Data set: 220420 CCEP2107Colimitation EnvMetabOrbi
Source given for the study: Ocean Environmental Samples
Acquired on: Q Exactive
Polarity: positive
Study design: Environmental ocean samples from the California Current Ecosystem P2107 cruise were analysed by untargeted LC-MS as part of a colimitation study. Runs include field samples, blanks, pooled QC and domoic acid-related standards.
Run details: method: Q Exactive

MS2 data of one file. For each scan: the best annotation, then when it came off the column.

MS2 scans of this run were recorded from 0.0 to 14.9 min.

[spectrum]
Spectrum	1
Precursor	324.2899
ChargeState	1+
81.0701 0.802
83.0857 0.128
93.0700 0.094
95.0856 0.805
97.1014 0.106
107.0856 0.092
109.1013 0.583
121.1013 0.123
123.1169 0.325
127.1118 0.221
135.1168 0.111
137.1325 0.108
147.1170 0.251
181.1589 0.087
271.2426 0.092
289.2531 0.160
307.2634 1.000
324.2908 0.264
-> The ion is C20H38NO2+. Estimated probability 1.00. RT = 632 s.
Peaks:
  324.2908 C20H38NO2+ precursor
  307.2634 C20H35O2+ (NH3 lost)
  289.2531 C20H33O+ (H2O + NH3 lost)
  271.2426 C20H31+ (2 H2O + NH3 lost)
  181.1589 C12H21O+
  147.1170 C11H15+
  137.1325 C10H17+
  135.1168 C10H15+
  127.1118 C8H15O+
  123.1169 C9H15+
  121.1013 C9H13+
  109.1013 C8H13+
  107.0856 C8H11+
  97.1014 C7H13+
  95.0856 C7H11+
  93.0700 C7H9+
  83.0857 C6H11+
  81.0701 C6H9+

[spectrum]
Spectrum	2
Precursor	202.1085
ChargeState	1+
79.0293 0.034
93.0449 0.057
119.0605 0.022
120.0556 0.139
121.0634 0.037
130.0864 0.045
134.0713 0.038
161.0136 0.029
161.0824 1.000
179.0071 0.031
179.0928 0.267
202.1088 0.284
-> The ion is C10H12N5+. Estimated probability 1.00. RT = 775 s.
Peaks:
  202.1088 C10H12N5+ precursor
  161.0824 C8H9N4+ (C2H3N lost)
  120.0556 C6H6N3+ (C4H6N2 lost)
  93.0449 C5H5N2+

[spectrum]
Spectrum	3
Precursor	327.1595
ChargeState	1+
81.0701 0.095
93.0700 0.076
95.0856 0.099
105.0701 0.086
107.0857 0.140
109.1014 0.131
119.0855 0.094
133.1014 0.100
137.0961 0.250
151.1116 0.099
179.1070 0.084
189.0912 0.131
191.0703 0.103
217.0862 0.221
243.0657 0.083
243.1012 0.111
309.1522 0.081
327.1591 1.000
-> The ion is C20H23O4+. Estimated probability 0.99. RT = 573 s.
Peaks:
  327.1591 C20H23O4+ precursor
  243.1012 C15H15O3+ (C5H8O lost)
  243.0657 C14H11O4+ (C6H12 lost)
  217.0862 C13H13O3+
  191.0703 C11H11O3+
  189.0912 C12H13O2+
  179.1070 C11H15O2+
  151.1116 C10H15O+
  137.0961 C9H13O+
  133.1014 C10H13+
  119.0855 C9H11+
  109.1014 C8H13+
  107.0857 C8H11+
  105.0701 C8H9+
  95.0856 C7H11+
  93.0700 C7H9+
  81.0701 C6H9+

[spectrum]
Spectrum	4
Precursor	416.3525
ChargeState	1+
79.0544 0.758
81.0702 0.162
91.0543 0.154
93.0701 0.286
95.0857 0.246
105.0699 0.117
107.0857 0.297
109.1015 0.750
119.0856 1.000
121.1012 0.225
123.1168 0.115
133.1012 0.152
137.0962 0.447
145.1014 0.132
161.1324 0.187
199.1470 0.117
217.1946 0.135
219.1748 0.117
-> The ion is C27H46NO2+. Estimated probability 1.00. RT = 690 s.
Peaks:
  219.1748 C15H23O+
  217.1946 C16H25+
  161.1324 C12H17+
  145.1014 C11H13+
  137.0962 C9H13O+
  133.1012 C10H13+
  123.1168 C9H15+
  121.1012 C9H13+
  119.0856 C9H11+
  109.1015 C8H13+
  107.0857 C8H11+
  105.0699 C8H9+
  95.0857 C7H11+
  93.0701 C7H9+
  91.0543 C7H7+
  81.0702 C6H9+
  79.0544 C6H7+

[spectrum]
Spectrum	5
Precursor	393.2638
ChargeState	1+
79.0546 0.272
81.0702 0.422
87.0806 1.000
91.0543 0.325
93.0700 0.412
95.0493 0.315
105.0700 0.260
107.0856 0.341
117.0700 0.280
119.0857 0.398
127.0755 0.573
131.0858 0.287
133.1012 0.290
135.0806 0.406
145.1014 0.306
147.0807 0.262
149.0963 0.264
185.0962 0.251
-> The ion is C23H37O5+. Estimated probability 1.00. RT = 625 s.
Peaks:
  185.0962 C13H13O+
  149.0963 C10H13O+
  147.0807 C10H11O+
  145.1014 C11H13+
  135.0806 C9H11O+
  133.1012 C10H13+
  131.0858 C10H11+
  127.0755 C7H11O2+
  119.0857 C9H11+
  117.0700 C9H9+
  107.0856 C8H11+
  105.0700 C8H9+
  95.0493 C6H7O+
  93.0700 C7H9+
  91.0543 C7H7+
  87.0806 C5H11O+
  81.0702 C6H9+
  79.0546 C6H7+

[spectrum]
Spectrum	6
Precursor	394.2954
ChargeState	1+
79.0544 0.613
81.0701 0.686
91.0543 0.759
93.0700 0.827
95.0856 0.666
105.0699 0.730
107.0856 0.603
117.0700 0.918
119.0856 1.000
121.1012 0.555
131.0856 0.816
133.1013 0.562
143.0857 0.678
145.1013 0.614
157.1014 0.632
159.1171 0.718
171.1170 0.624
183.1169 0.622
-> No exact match. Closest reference: 7-hydroxy-1,4a-dimethyl-9-oxo-7-propan-2-yl-2,3,4,4b,5,6,10,10a-octahydrophenanthrene-1-carboxylic acid, CC(C)C1(O)C=C2C(=O)CC3C(C)(C(=O)O)CCCC3(C)C2CC1 ([M+NH4]+ 352.2482), shifted by +42.0470 (+C3H6). Formula C23H36O4, [M+NH4]+. The link is tentative. RT = 608 s.
Peaks:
  183.1169 C14H15+
  171.1170 C13H15+
  159.1171 C12H15+
  157.1014 C12H13+
  145.1013 C11H13+
  143.0857 C11H11+
  133.1013 C10H13+
  131.0856 C10H11+
  121.1012 C9H13+
  119.0856 C9H11+
  117.0700 C9H9+
  107.0856 C8H11+
  105.0699 C8H9+
  95.0856 C7H11+
  93.0700 C7H9+
  91.0543 C7H7+
  81.0701 C6H9+
  79.0544 C6H7+

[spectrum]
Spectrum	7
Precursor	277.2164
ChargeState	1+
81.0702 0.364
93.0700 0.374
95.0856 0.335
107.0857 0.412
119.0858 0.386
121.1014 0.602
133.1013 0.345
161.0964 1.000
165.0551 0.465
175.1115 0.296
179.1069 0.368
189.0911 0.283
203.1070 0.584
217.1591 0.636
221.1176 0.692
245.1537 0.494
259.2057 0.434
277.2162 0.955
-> The ion is C18H29O2+. Estimated probability 1.00. RT = 616 s.
Peaks:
  277.2162 C18H29O2+ precursor
  259.2057 C18H27O+ (H2O lost)
  217.1591 C15H21O+ (C3H8O lost)
  179.1069 C11H15O2+ (C7H14 lost)
  175.1115 C12H15O+
  161.0964 C11H13O+
  133.1013 C10H13+
  121.1014 C9H13+
  119.0858 C9H11+
  107.0857 C8H11+
  95.0856 C7H11+
  93.0700 C7H9+
  81.0702 C6H9+

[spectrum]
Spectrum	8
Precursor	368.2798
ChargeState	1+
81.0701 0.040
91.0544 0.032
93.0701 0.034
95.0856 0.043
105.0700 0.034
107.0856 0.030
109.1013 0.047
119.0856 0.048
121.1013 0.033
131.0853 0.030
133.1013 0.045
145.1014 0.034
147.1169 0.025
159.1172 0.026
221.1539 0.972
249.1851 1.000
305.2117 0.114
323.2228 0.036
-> The ion is C21H38NO4+. Estimated probability 1.00. RT = 614 s.
Peaks:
  305.2117 C19H29O3+ (C2H9NO lost)
  249.1851 C16H25O2+
  221.1539 C14H21O2+
  133.1013 C10H13+
  119.0856 C9H11+
  109.1013 C8H13+
  95.0856 C7H11+
  81.0701 C6H9+

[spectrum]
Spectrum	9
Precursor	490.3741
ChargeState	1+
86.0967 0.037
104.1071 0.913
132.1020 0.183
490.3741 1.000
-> The ion is C26H52NO7+. Estimated probability 0.99. RT = 599 s.
Peaks:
  490.3741 C26H52NO7+ precursor
  132.1020 C6H14NO2+
  104.1071 C5H14NO+
  86.0967 C5H12N+

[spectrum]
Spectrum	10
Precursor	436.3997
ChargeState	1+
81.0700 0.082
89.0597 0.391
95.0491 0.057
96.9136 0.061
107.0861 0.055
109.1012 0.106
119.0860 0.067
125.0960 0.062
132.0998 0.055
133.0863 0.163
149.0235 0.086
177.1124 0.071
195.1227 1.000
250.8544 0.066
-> Likely formula C24H50O5 ([M+NH4]+, ion C24H54NO5+). Likely class: Organooxygen compounds. Estimated probability 0.92. RT = 667 s.
Ranked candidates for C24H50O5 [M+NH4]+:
  2-[2-[2-(2-hexadecoxyethoxy)ethoxy]ethoxy]ethanol, CCCCCCCCCCCCCCCCOCCOCCOCCOCCO 0.51
  other 0.49
Peaks:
  195.1227 C8H19O5+
  125.0960 C8H13O+
  119.0860 C9H11+
  109.1012 C8H13+
  107.0861 C8H11+
  95.0491 C6H7O+
  81.0700 C6H9+

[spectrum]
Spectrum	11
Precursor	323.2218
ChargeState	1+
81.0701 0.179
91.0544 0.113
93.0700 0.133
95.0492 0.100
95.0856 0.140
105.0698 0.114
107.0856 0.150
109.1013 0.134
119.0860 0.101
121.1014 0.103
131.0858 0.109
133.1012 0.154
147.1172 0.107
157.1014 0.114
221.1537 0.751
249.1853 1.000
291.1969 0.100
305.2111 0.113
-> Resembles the [M+H-H2O]+ spectrum of Walleminone (C=C1CC(O)C(O)C(C)C(=O)CC2C1CC2(C)C, m/z 235.1693); the precursor differs by +C4H8O2. That gives C19H31O4+. The formula is firmer than the structure. RT = 616 s.
Peaks:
  305.2111 C19H29O3+ (H2O lost)
  249.1853 C16H25O2+ (C3H6O2 lost)
  221.1537 C14H21O2+
  157.1014 C12H13+
  147.1172 C11H15+
  133.1012 C10H13+
  131.0858 C10H11+
  121.1014 C9H13+
  119.0860 C9H11+
  109.1013 C8H13+
  107.0856 C8H11+
  105.0698 C8H9+
  95.0856 C7H11+
  93.0700 C7H9+
  91.0544 C7H7+
  81.0701 C6H9+

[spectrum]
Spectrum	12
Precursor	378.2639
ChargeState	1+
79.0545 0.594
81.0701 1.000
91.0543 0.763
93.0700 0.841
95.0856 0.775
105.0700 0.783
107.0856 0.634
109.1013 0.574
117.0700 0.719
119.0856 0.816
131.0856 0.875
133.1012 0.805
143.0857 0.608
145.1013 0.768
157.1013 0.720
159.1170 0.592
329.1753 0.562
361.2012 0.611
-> Likely formula C22H32O4 ([M+NH4]+, ion C22H36NO4+). Estimated probability 0.95. RT = 594 s.
Ranked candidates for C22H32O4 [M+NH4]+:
  Iloprost, CC#CCC(C)C(O)C=CC1C(O)CC2CC(=CCCCC(=O)O)CC21 0.47
  other 0.53
Peaks:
  159.1170 C12H15+
  157.1013 C12H13+
  145.1013 C11H13+
  143.0857 C11H11+
  133.1012 C10H13+
  131.0856 C10H11+
  119.0856 C9H11+
  117.0700 C9H9+
  109.1013 C8H13+
  107.0856 C8H11+
  105.0700 C8H9+
  95.0856 C7H11+
  93.0700 C7H9+
  91.0543 C7H7+
  81.0701 C6H9+
  79.0545 C6H7+
